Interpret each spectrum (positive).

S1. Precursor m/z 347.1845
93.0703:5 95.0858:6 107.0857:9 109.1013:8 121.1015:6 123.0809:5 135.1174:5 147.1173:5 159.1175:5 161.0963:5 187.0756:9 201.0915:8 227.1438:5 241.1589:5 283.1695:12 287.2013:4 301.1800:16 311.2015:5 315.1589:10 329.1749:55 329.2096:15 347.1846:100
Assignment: The ion is C20H27O5+. (p = 0.95). Observed at 17.1 min.
Peak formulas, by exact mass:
93.0703: C7H9+
95.0858: C7H11+
107.0857: C8H11+
109.1013: C8H13+
121.1015: C9H13+
123.0809: C8H11O+
135.1174: C10H15+
147.1173: C11H15+
159.1175: C12H15+ loss of C8H12O5
161.0963: C11H13O+ loss of C9H14O4
187.0756: C12H11O2+ loss of C8H16O3
201.0915: C13H13O2+ loss of C7H14O3
227.1438: C16H19O+ loss of C4H8O4
241.1589: C17H21O+ loss of C3H6O4
283.1695: C19H23O2+ loss of CH2O2 + H2O
301.1800: C19H25O3+ loss of CH2O2
315.1589: C19H23O4+ loss of CH4O
329.1749: C20H25O4+ loss of H2O
347.1846: C20H27O5+ (precursor)

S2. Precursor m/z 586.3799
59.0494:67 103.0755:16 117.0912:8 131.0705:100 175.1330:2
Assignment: C27H56NO12+; most likely C27H52O12 as [M+NH4]+. No structure assigned. (p = 0.96). Observed at 17.8 min.
Peak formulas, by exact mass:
59.0494: C3H7O+
103.0755: C5H11O2+
117.0912: C6H13O2+
131.0705: C6H11O3+

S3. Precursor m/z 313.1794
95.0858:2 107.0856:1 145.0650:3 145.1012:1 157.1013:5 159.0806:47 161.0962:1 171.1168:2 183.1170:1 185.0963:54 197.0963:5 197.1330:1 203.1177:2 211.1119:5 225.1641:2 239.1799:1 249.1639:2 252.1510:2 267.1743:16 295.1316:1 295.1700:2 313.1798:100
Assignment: The ion is C20H25O3+. Class: Prenol lipids. (p = 1.00). Observed at 17.3 min.
Peak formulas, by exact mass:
145.0650: C10H9O+ loss of C10H16O2
157.1013: C12H13+ loss of C8H12O3
159.0806: C11H11O+ loss of C9H14O2
171.1168: C13H15+ loss of C7H10O3
185.0963: C13H13O+ loss of C7H12O2
197.0963: C14H13O+ loss of C6H12O2
211.1119: C15H15O+ loss of C5H10O2
267.1743: C19H23O+ loss of CH2O2
295.1700: C20H23O2+ loss of H2O
313.1798: C20H25O3+ (precursor)

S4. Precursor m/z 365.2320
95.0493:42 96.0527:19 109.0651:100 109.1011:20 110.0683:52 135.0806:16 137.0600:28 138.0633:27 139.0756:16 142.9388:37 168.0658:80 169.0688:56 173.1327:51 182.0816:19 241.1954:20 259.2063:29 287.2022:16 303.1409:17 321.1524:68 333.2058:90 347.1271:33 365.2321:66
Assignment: The ion is C21H33O5+. (p = 0.95). Observed at 17.9 min.
Peak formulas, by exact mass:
95.0493: C6H7O+
109.0651: C7H9O+
109.1011: C8H13+
135.0806: C9H11O+
137.0600: C8H9O2+
139.0756: C8H11O2+
173.1327: C13H17+ loss of C8H16O5
241.1954: C18H25+ loss of C3H8O5
259.2063: C18H27O+ loss of C3H6O4
287.2022: C19H27O2+ loss of C2H6O3
333.2058: C20H29O4+ loss of CH4O
365.2321: C21H33O5+ (precursor)

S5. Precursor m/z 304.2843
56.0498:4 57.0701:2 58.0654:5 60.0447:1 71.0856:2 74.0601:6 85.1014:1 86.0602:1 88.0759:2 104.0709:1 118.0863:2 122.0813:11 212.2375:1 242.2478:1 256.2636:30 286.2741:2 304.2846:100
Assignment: The ion is C17H38NO3+. Class: Organonitrogen compounds. (p = 0.98). Observed at 17.9 min.
Peak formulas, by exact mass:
56.0498: C3H6N+
57.0701: C4H9+
58.0654: C3H8N+
71.0856: C5H11+
74.0601: C3H8NO+
86.0602: C4H8NO+
88.0759: C4H10NO+
118.0863: C5H12NO2+ loss of C12H26O
122.0813: C4H12NO3+ loss of C13H26
256.2636: C16H34NO+ loss of CH4O2
286.2741: C17H36NO2+ loss of H2O
304.2846: C17H38NO3+ (precursor)

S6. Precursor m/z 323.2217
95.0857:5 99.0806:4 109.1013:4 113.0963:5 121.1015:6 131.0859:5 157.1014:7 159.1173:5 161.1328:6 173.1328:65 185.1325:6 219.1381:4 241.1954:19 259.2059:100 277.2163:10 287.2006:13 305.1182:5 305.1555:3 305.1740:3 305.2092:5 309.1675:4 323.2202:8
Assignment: C19H31O4+; most likely C19H30O4 as [M+H]+. No structure assigned. (p = 0.80). Observed at 17.7 min.
Peak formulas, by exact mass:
95.0857: C7H11+
99.0806: C6H11O+
113.0963: C7H13O+
121.1015: C9H13+
131.0859: C10H11+ loss of C9H20O4
157.1014: C12H13+ loss of C7H18O4
159.1173: C12H15+ loss of C7H16O4
161.1328: C12H17+ loss of C7H14O4
173.1328: C13H17+ loss of C6H14O4
241.1954: C18H25+ loss of CH6O4
259.2059: C18H27O+ loss of CH2O2 + H2O
277.2163: C18H29O2+ loss of CH2O2
287.2006: C19H27O2+ loss of 2 H2O
323.2202: C19H31O4+ (precursor)

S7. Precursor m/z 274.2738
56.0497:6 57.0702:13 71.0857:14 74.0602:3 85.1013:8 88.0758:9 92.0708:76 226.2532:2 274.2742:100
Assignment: C16H36NO2+; most likely C16H35NO2 as [M+H]+. No structure assigned. (p = 0.76). Observed at 17.8 min.
Peak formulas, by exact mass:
56.0497: C3H6N+
57.0702: C4H9+
71.0857: C5H11+
74.0602: C3H8NO+
85.1013: C6H13+ loss of C10H23NO2
88.0758: C4H10NO+ loss of C12H26O
92.0708: C3H10NO2+ loss of C13H26
274.2742: C16H36NO2+ (precursor)

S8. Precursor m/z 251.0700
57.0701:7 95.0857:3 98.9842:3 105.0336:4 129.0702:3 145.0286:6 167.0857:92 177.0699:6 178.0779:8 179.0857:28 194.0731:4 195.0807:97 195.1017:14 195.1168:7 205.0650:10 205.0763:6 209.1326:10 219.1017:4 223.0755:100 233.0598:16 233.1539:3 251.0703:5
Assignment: The ion is C16H11O3+. (p = 0.99). Observed at 18.3 min.
Peak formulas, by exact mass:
145.0286: C9H5O2+ loss of C7H6O
167.0857: C13H11+ loss of C3O3
177.0699: C14H9+ loss of C2H2O3
179.0857: C14H11+ loss of C2O3
195.0807: C14H11O+ loss of C2O2
205.0650: C15H9O+ loss of CH2O2
223.0755: C15H11O2+ loss of CO
233.0598: C16H9O2+ loss of H2O
251.0703: C16H11O3+ (precursor)

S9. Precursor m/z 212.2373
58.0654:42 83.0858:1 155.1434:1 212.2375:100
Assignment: The ion is C14H30N+. (p = 1.00). Observed at 17.6 min.
Peak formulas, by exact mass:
58.0654: C3H8N+ loss of C11H22
212.2375: C14H30N+ (precursor)

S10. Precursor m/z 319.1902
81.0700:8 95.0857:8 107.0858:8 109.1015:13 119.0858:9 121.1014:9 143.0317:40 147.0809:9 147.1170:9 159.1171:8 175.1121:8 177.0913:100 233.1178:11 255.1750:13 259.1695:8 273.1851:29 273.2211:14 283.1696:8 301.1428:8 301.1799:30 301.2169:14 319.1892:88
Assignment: The ion is C19H27O4+. (p = 1.00). Observed at 17.4 min.
Peak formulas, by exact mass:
81.0700: C6H9+
95.0857: C7H11+
107.0858: C8H11+
109.1015: C8H13+
119.0858: C9H11+
121.1014: C9H13+ loss of C10H14O4
147.0809: C10H11O+ loss of C9H16O3
147.1170: C11H15+ loss of C8H12O4
159.1171: C12H15+ loss of C7H12O4
175.1121: C12H15O+ loss of C7H12O3
177.0913: C11H13O2+ loss of C8H14O2
233.1178: C14H17O3+ loss of C5H10O
255.1750: C18H23O+ loss of CH2O2 + H2O
259.1695: C17H23O2+ loss of C2H4O2
273.1851: C18H25O2+ loss of CH2O2
283.1696: C19H23O2+ loss of 2 H2O
301.1799: C19H25O3+ loss of H2O
319.1892: C19H27O4+ (precursor)

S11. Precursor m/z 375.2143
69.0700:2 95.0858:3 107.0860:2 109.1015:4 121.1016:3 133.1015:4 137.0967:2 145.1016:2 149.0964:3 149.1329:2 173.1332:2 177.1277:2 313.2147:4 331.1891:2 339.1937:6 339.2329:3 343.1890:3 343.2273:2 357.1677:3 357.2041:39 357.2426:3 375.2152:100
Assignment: C20H32NaO5+; most likely C20H32O5 as [M+Na]+. No structure assigned. (p = 1.00). Observed at 17.8 min.
Chance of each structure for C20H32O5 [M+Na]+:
Thromboxane A2, CCCCCC(O)C=CC1OC2CC(O2)C1CC=CCCCC(=O)O (0.17)
CC(=CCO)CCC1C(CO)=CC(O)C2C(C)(C(=O)O)CCCC12C (0.11)
CC(C)C1C=C2C(O)CC3C(C)(C(=O)O)CCCC3(C)C2(O)C(O)C1 (0.05)
other (0.67)
Peak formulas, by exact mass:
69.0700: C5H9+
95.0858: C7H11+
107.0860: C8H11+
109.1015: C8H13+
121.1016: C9H13+
133.1015: C10H13+
137.0967: C9H13O+
145.1016: C11H13+
149.0964: C10H13O+
149.1329: C11H17+
173.1332: C13H17+
177.1277: C12H17O+ loss of C8H15NaO4
313.2147: C19H30NaO2+ loss of CH2O3
331.1891: C18H28NaO4+ loss of C2H4O
343.1890: C19H28NaO4+ loss of CH4O
357.2041: C20H30NaO4+ loss of H2O
375.2152: C20H32NaO5+ (precursor)

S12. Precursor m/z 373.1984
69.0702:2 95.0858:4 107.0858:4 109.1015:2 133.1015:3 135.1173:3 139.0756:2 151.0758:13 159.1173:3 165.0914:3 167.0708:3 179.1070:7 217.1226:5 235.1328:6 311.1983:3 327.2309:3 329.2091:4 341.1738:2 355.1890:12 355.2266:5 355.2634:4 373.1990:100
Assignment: C20H30NaO5+; most likely C20H30O5 as [M+Na]+. No structure assigned. (p = 1.00). Observed at 18.2 min.
Chance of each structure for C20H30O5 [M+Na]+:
Andrographolide, C=C1CCC2C(C)(CO)C(O)CCC2(C)C1CC=C1C(=O)OCC1O (0.27)
CC1(C)CCCC23C(O)OC(C)(CCC12)C3CCC1=CC(=O)OC1O (0.06)
C=CC1C(=C)CCC2C1(O)CCC1(O)C2(C)CCC(O)C1(C)C(=O)O (0.06)
CC1C(=O)C23CCC4C(C)(C(=O)O)CCCC4(C)C2(O)CC(O)C1C3 (0.06)
Zythiostromic acid A, C=CC1C(=C)CCC2C1CC(O)C1(O)C2(C)CCC(O)C1(C)C(=O)O (0.05)
other (0.50)
Peak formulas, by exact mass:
69.0702: C5H9+
95.0858: C7H11+
107.0858: C8H11+
109.1015: C8H13+
133.1015: C10H13+
135.1173: C10H15+
139.0756: C8H11O2+
151.0758: C9H11O2+
159.1173: C12H15+
165.0914: C10H13O2+
167.0708: C9H11O3+
179.1070: C11H15O2+ loss of C9H15NaO3
217.1226: C14H17O2+ loss of C6H13NaO3
235.1328: C14H19O3+ loss of C6H11NaO2
311.1983: C19H28NaO2+ loss of CH2O3
329.2091: C19H30NaO3+ loss of CO2
341.1738: C19H26NaO4+ loss of CH4O
355.1890: C20H28NaO4+ loss of H2O
373.1990: C20H30NaO5+ (precursor)

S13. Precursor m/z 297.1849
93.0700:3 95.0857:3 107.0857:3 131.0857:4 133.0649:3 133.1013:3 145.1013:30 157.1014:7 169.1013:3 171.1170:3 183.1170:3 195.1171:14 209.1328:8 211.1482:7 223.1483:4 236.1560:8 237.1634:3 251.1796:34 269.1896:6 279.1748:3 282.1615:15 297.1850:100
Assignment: The ion is C20H25O2+. Class: Prenol lipids. (p = 1.00). Observed at 18.0 min.
Peak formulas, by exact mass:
93.0700: C7H9+
95.0857: C7H11+
107.0857: C8H11+ loss of C12H14O2
131.0857: C10H11+ loss of C10H14O2
133.0649: C9H9O+ loss of C11H16O
133.1013: C10H13+ loss of C10H12O2
145.1013: C11H13+ loss of C9H12O2
157.1014: C12H13+ loss of C8H12O2
169.1013: C13H13+ loss of C7H12O2
171.1170: C13H15+ loss of C7H10O2
183.1170: C14H15+ loss of C6H10O2
195.1171: C15H15+ loss of C5H10O2
209.1328: C16H17+ loss of C4H8O2
211.1482: C16H19+ loss of C4H6O2
223.1483: C17H19+ loss of C3H6O2
236.1560: C18H20+•
237.1634: C18H21+ loss of C2H4O2
251.1796: C19H23+ loss of CH2O2
269.1896: C19H25O+ loss of CO
279.1748: C20H23O+ loss of H2O
282.1615: C19H22O2+•
297.1850: C20H25O2+ (precursor)

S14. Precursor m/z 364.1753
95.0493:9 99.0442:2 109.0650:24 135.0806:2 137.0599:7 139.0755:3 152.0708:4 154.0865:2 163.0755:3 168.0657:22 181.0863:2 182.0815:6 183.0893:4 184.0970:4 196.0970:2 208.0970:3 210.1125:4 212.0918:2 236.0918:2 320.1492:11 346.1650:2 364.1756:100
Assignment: The ion is C19H26NO6+. (p = 0.94). Observed at 17.9 min.
Peak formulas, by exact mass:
95.0493: C6H7O+
99.0442: C5H7O2+
109.0650: C7H9O+
135.0806: C9H11O+
137.0599: C8H9O2+
139.0755: C8H11O2+
152.0708: C8H10NO2+
154.0865: C8H12NO2+
163.0755: C10H11O2+
168.0657: C8H10NO3+ loss of C11H16O3
181.0863: C10H13O3+ loss of C9H13NO3
182.0815: C9H12NO3+ loss of C10H14O3
183.0893: C9H13NO3+•
184.0970: C9H14NO3+ loss of C10H12O3
196.0970: C10H14NO3+ loss of C9H12O3
208.0970: C11H14NO3+ loss of C8H12O3
210.1125: C11H16NO3+ loss of C8H10O3
212.0918: C10H14NO4+ loss of C9H12O2
236.0918: C12H14NO4+ loss of C7H12O2
320.1492: C17H22NO5+ loss of C2H4O
346.1650: C19H24NO5+ loss of H2O
364.1756: C19H26NO6+ (precursor)

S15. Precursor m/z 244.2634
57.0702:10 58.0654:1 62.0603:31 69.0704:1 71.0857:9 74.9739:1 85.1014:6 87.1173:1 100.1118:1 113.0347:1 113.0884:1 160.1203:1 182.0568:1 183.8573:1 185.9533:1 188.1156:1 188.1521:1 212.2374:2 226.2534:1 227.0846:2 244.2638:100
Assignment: C15H34NO+; most likely C15H33NO as [M+H]+. No structure assigned. (p = 0.96). Observed at 17.8 min.
Chance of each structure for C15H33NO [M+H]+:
2-(tridecan-2-ylamino)ethanol, CCCCCCCCCCCC(C)NCCO (0.15)
other (0.85)
Peak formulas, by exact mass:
57.0702: C4H9+ loss of C11H25NO
62.0603: C2H8NO+ loss of C13H26
71.0857: C5H11+ loss of C10H23NO
85.1014: C6H13+ loss of C9H21NO
212.2374: C14H30N+ loss of CH4O
226.2534: C15H32N+ loss of H2O
244.2638: C15H34NO+ (precursor)

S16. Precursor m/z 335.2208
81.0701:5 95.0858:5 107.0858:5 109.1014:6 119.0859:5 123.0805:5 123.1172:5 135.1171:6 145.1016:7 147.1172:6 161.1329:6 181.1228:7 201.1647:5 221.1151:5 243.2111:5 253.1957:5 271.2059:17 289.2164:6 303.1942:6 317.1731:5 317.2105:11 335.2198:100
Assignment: Level 4: C20H30O4 | [M+H]+. Observed at 18.3 min.
Peak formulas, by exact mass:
81.0701: C6H9+
95.0858: C7H11+
107.0858: C8H11+
109.1014: C8H13+
119.0859: C9H11+
123.0805: C8H11O+
123.1172: C9H15+
135.1171: C10H15+
145.1016: C11H13+ loss of C9H18O4
147.1172: C11H15+ loss of C9H16O4
161.1329: C12H17+ loss of C8H14O4
181.1228: C11H17O2+ loss of C9H14O2
201.1647: C15H21+ loss of C5H10O4
243.2111: C18H27+ loss of C2H4O4
253.1957: C19H25+ loss of CH6O4
271.2059: C19H27O+ loss of CH2O2 + H2O
289.2164: C19H29O2+ loss of CH2O2
317.2105: C20H29O3+ loss of H2O
335.2198: C20H31O4+ (precursor)

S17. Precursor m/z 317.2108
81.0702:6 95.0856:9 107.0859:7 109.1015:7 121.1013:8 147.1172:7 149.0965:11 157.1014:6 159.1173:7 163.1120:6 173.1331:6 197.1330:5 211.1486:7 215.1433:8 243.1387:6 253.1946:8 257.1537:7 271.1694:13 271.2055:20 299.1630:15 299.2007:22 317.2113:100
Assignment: The ion is C20H29O3+. (p = 1.00). Observed at 17.4 min.
Chance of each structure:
12-hydroxy-kaura-9(11),16-dien-18-oic acid, C=C1CC23CCC4C(C)(C(=O)O)CCCC4(C)C2=CC(O)C1C3 as [M+H]+ (0.07)
CC(C)C1(O)C=C2C(=O)CC3C(C)(C(=O)O)CCCC3(C)C2CC1 as [M+H-H2O]+ (0.05)
other (0.88)
Peak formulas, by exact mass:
81.0702: C6H9+
95.0856: C7H11+
107.0859: C8H11+
109.1015: C8H13+
121.1013: C9H13+ loss of C11H16O3
147.1172: C11H15+ loss of C9H14O3
149.0965: C10H13O+ loss of C10H16O2
157.1014: C12H13+ loss of C8H16O3
159.1173: C12H15+ loss of C8H14O3
163.1120: C11H15O+ loss of C9H14O2
173.1331: C13H17+ loss of C7H12O3
197.1330: C15H17+ loss of C5H12O3
211.1486: C16H19+ loss of C4H10O3
215.1433: C15H19O+ loss of C5H10O2
243.1387: C16H19O2+ loss of C4H10O
253.1946: C19H25+ loss of CH2O2 + H2O
257.1537: C17H21O2+ loss of C3H8O
271.1694: C18H23O2+ loss of C2H6O
271.2055: C19H27O+ loss of CH2O2
299.2007: C20H27O2+ loss of H2O
317.2113: C20H29O3+ (precursor)

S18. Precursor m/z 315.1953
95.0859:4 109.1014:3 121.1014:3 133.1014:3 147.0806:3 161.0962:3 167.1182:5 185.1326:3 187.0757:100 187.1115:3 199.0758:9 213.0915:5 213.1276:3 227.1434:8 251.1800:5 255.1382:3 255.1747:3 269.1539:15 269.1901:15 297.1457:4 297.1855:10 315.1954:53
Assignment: The ion is C20H27O3+. (p = 0.99). Observed at 17.2 min.
Peak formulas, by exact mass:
95.0859: C7H11+
187.0757: C12H11O2+ loss of C8H16O
199.0758: C13H11O2+ loss of C7H16O
213.0915: C14H13O2+ loss of C6H14O
227.1434: C16H19O+ loss of C4H8O2
251.1800: C19H23+ loss of CH2O2 + H2O
269.1539: C18H21O2+ loss of C2H6O
269.1901: C19H25O+ loss of CH2O2
297.1855: C20H25O2+ loss of H2O
315.1954: C20H27O3+ (precursor)

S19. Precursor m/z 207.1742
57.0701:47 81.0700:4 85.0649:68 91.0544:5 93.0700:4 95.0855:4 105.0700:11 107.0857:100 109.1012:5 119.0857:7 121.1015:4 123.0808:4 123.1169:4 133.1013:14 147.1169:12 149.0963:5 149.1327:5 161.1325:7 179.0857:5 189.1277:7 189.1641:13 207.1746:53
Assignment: The ion is C14H23O+. (p = 1.00). Observed at 18.2 min.
Peak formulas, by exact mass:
57.0701: C4H9+ loss of C10H14O
85.0649: C5H9O+ loss of C9H14
91.0544: C7H7+ loss of C7H16O
93.0700: C7H9+ loss of C7H14O
95.0855: C7H11+ loss of C7H12O
105.0700: C8H9+ loss of C6H14O
107.0857: C8H11+ loss of C6H12O
109.1012: C8H13+ loss of C6H10O
119.0857: C9H11+ loss of C5H12O
123.1169: C9H15+ loss of C5H8O
133.1013: C10H13+ loss of C4H10O
147.1169: C11H15+ loss of C3H8O
149.0963: C10H13O+ loss of C4H10
149.1327: C11H17+ loss of C3H6O
161.1325: C12H17+ loss of C2H6O
189.1641: C14H21+ loss of H2O
207.1746: C14H23O+ (precursor)

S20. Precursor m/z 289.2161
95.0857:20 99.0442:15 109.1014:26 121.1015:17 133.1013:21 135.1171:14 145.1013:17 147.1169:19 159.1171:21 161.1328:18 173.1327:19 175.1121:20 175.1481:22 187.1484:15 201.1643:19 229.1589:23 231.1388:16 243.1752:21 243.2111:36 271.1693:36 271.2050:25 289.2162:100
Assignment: The ion is C19H29O2+. (p = 1.00). Observed at 18.0 min.
Peak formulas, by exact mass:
95.0857: C7H11+ loss of C12H18O2
99.0442: C5H7O2+ loss of C14H22
109.1014: C8H13+ loss of C11H16O2
121.1015: C9H13+ loss of C10H16O2
133.1013: C10H13+ loss of C9H16O2
135.1171: C10H15+ loss of C9H14O2
145.1013: C11H13+ loss of C8H16O2
147.1169: C11H15+ loss of C8H14O2
159.1171: C12H15+ loss of C7H14O2
161.1328: C12H17+ loss of C7H12O2
173.1327: C13H17+ loss of C6H12O2
175.1121: C12H15O+ loss of C7H14O
175.1481: C13H19+ loss of C6H10O2
187.1484: C14H19+ loss of C5H10O2
201.1643: C15H21+ loss of C4H8O2
229.1589: C16H21O+ loss of C3H8O
231.1388: C15H19O2+ loss of C4H10
243.1752: C17H23O+ loss of C2H6O
243.2111: C18H27+ loss of CH2O2
271.2050: C19H27O+ loss of H2O
289.2162: C19H29O2+ (precursor)

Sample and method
Acquired on: Q Exactive HF
Material: river surface water
Method: LC-HRMS Q Exactive HF, positive mode
Setting: river, Luxembourg monitoring
Extract: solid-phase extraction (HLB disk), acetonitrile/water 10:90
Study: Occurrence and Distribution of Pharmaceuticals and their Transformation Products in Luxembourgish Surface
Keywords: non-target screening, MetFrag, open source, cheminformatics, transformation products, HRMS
